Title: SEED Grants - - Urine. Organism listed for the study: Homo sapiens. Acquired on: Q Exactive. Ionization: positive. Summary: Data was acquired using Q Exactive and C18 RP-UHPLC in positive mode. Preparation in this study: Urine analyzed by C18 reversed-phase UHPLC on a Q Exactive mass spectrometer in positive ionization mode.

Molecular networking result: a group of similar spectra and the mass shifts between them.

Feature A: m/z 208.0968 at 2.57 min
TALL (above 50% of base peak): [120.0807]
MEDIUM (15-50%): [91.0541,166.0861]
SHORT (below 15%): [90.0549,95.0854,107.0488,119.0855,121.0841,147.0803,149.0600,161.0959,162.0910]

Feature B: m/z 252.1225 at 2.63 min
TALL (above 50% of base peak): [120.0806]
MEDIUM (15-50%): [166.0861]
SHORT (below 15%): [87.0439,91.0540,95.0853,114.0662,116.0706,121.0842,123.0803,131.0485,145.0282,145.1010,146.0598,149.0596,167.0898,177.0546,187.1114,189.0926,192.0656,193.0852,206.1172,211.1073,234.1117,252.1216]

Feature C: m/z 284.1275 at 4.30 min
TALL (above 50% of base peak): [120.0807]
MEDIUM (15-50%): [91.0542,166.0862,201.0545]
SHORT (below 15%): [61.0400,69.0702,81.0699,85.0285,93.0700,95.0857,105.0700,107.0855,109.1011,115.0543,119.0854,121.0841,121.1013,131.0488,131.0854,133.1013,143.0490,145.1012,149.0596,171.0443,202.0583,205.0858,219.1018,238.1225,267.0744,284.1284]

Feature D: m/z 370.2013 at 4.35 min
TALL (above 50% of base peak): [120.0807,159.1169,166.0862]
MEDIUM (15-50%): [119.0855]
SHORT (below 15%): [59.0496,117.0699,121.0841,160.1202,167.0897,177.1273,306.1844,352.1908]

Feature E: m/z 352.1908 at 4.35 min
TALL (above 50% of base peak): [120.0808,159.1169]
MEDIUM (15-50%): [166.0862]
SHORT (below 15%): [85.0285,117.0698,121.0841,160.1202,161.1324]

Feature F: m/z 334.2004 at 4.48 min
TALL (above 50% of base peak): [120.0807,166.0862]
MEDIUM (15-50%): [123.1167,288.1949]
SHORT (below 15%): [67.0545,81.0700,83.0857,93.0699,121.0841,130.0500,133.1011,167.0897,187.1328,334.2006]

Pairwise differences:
A to C: +76.0308, +C6H4
C to E: +68.0633, +C5H8
A to B: +44.0257, +C2H4O
E to D: +18.0105, +H2O
F to D: +36.0009, +C3

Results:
C: Losses: CH2O2 (formic acid (or H2O + CO)) to 238.1225. Marker ions: 120.0807 phenylalanine immonium, 91.0542 benzyl/tropylium. C17H17NO3, [M+H]+: C(Cc1ccccc1)(NC(=O)Cc1ccccc1)C(=O)O or an isomer (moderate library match). Belongs to Organic acids and derivatives > Carboxylic acids and derivatives.
A: Fragments: 166.0861 C9H12NO2+, 162.0910 C10H12NO+, 120.0807 C8H10N+, 91.0541 C7H7+, 90.0549 C3H8NO2+. Ion C11H14NO3+, likely [M+H]+ of C11H13NO3; structure open. Likely class: Carboxylic acids and derivatives. Estimated probability 0.98.
E: Main product ions: 159.1169 C12H15+, 120.0808 C8H10N+. Composition C22H26NO3+; not identified further. Estimated probability 0.90.
B: Fragment formulas: 166.0861 C9H12NO2+, 120.0806 C8H10N+. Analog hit: 3-hydroxypentanoyl phenylalanine | CCC(O)CC(=O)NC(Cc1ccccc1)C(=O)O | [M+H]+ | delta -14.0157 | -CH2. That gives C13H17NO4 ([M+H]+). Probably one CH2 fewer (demethylated form or lower homolog); the site is not known. Treat the relationship as a lead only.
D: Fragment formulas: 166.0862 C9H12NO2+, 159.1169 C12H15+, 120.0807 C8H10N+, 119.0855 C9H11+. Composition C22H28NO4+; not identified further. Likely class: Carboxylic acids and derivatives. Estimated probability 1.00.
F: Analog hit: 3-hydroxynonanoyl phenylalanine | CCCCCCC(O)CC(=O)NC(Cc1ccccc1)C(=O)O | [M+H]+ | delta +12.0000 | +C. Likely C19H27NO4, observed as [M+H]+. The link is tentative.
